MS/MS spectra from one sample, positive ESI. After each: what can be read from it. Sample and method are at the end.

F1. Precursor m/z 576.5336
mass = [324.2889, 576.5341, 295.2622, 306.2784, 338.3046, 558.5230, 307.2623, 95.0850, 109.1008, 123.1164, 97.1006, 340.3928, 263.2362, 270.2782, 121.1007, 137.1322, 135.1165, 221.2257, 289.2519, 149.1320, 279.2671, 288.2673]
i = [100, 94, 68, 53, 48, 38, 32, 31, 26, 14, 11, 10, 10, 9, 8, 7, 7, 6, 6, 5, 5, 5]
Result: Tentative composition C37H70NO3+. Estimated probability 0.68. RT 22.7 min.
Peak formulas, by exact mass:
- 576.5341 C37H70NO3+ (precursor)
- 558.5230 C37H68NO2+ (loss of H2O)
- 340.3928 C23H50N+
- 338.3046 C21H40NO2+
- 324.2889 C20H38NO2+
- 307.2623 C20H35O2+
- 306.2784 C20H36NO+
- 295.2622 C19H35O2+
- 289.2519 C20H33O+
- 288.2673 C20H34N+
- 279.2671 C19H35O+
- 270.2782 C17H36NO+
- 263.2362 C18H31O+
- 221.2257 C16H29+
- 149.1320 C11H17+
- 137.1322 C10H17+
- 135.1165 C10H15+
- 123.1164 C9H15+
- 121.1007 C9H13+
- 109.1008 C8H13+
- 97.1006 C7H13+
- 95.0850 C7H11+

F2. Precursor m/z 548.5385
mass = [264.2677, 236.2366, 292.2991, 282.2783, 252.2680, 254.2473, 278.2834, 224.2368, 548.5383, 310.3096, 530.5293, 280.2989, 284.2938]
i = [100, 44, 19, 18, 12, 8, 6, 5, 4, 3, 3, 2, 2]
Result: [M+H-H2O]+ of Cer 36:1;O2, C36H71NO3 (rule-based lipid annotation). RT 22.8 min.
Peak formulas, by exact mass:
- 548.5383 C36H70NO2+ (precursor)
- 292.2991 C20H38N+
- 282.2783 C18H36NO+
- 278.2834 C19H36N+
- 264.2677 C18H34N+
- 254.2473 C16H32NO+
- 252.2680 C17H34N+
- 236.2366 C16H30N+
- 224.2368 C15H30N+

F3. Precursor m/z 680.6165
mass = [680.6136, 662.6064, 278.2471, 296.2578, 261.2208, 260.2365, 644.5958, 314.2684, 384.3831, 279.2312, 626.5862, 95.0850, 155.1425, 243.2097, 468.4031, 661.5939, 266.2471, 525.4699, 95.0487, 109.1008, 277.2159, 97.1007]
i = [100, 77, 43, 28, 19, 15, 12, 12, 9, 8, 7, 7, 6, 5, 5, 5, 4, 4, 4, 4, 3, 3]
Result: Composition C42H82NO5+; not identified further. Estimated probability 0.99. RT 22.8 min.
Peak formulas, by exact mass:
- 680.6136 C42H82NO5+ (precursor)
- 662.6064 C42H80NO4+ (loss of H2O)
- 644.5958 C42H78NO3+ (loss of 2 H2O)
- 626.5862 C42H76NO2+ (loss of 3 H2O)
- 468.4031 C28H54NO4+
- 384.3831 C24H50NO2+
- 314.2684 C18H36NO3+
- 296.2578 C18H34NO2+
- 279.2312 C18H31O2+
- 278.2471 C18H32NO+
- 277.2159 C18H29O2+
- 266.2471 C17H32NO+
- 261.2208 C18H29O+
- 260.2365 C18H30N+
- 243.2097 C18H27+
- 155.1425 C10H19O+
- 109.1008 C8H13+
- 97.1007 C7H13+
- 95.0850 C7H11+
- 95.0487 C6H7O+

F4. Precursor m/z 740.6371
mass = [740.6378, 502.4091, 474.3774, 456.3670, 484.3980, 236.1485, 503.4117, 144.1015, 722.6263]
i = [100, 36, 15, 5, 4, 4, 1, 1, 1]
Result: DGTS or DGTA betaine lipid; DGTS 34:0; C44H85NO7; [M+H]+. RT 22.9 min.
Peak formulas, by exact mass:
- 740.6378 C44H86NO7+ (precursor)
- 502.4091 C28H56NO6+
- 484.3980 C28H54NO5+
- 474.3774 C26H52NO6+
- 456.3670 C26H50NO5+
- 236.1485 C10H22NO5+

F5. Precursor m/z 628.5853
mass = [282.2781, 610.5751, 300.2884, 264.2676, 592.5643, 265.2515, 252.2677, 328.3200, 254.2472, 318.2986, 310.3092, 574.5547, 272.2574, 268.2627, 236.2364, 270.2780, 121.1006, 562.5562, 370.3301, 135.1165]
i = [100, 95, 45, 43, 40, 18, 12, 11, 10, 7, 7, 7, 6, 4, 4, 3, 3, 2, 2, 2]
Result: Ion C38H78NO5+, likely [M+H]+ of C38H77NO5; structure open. Estimated probability 0.99. RT 22.9 min.
Peak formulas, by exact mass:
- 610.5751 C38H76NO4+ (loss of H2O)
- 592.5643 C38H74NO3+ (loss of 2 H2O)
- 574.5547 C38H72NO2+ (loss of 3 H2O)
- 328.3200 C20H42NO2+
- 318.2986 C18H40NO3+
- 310.3092 C20H40NO+
- 300.2884 C18H38NO2+
- 282.2781 C18H36NO+
- 272.2574 C16H34NO2+
- 268.2627 C17H34NO+
- 265.2515 C18H33O+
- 264.2676 C18H34N+
- 254.2472 C16H32NO+
- 252.2677 C17H34N+
- 236.2364 C16H30N+

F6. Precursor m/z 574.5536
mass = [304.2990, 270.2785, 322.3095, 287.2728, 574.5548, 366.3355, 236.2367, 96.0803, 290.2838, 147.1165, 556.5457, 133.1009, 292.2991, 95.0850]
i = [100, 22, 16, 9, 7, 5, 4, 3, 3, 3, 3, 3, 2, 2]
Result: Composition C38H72NO2+; not identified further. Estimated probability 0.98. RT 22.9 min.
Peak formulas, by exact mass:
- 574.5548 C38H72NO2+ (precursor)
- 366.3355 C23H44NO2+
- 322.3095 C21H40NO+
- 304.2990 C21H38N+
- 287.2728 C21H35+
- 270.2785 C17H36NO+

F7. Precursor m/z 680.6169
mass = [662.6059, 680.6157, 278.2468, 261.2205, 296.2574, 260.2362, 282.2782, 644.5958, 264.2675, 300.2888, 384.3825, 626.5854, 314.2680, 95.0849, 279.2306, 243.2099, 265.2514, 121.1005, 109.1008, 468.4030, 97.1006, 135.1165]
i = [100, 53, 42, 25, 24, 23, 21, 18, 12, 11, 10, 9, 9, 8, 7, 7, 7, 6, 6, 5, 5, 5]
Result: Ion C42H82NO5+, likely [M+H]+ of C42H81NO5; structure open. Estimated probability 0.91. RT 23.0 min.
Peak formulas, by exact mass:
- 680.6157 C42H82NO5+ (precursor)
- 662.6059 C42H80NO4+ (loss of H2O)
- 644.5958 C42H78NO3+ (loss of 2 H2O)
- 626.5854 C42H76NO2+ (loss of 3 H2O)
- 468.4030 C28H54NO4+
- 384.3825 C24H50NO2+
- 314.2680 C18H36NO3+
- 300.2888 C18H38NO2+
- 296.2574 C18H34NO2+
- 282.2782 C18H36NO+
- 279.2306 C18H31O2+
- 278.2468 C18H32NO+
- 265.2514 C18H33O+
- 264.2675 C18H34N+
- 261.2205 C18H29O+
- 260.2362 C18H30N+
- 243.2099 C18H27+
- 135.1165 C10H15+
- 121.1005 C9H13+
- 109.1008 C8H13+
- 97.1006 C7H13+
- 95.0849 C7H11+

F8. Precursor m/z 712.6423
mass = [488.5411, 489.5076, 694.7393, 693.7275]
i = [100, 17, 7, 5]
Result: No annotation. RT 23.1 min.

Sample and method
Source given for the study: soil microbial community
Mass spectrometer: LTQ Orbitrap Velos Pro
Method: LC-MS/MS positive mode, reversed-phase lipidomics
Material: arid grassland soil
Time: 20 min after wet-up
Treatment: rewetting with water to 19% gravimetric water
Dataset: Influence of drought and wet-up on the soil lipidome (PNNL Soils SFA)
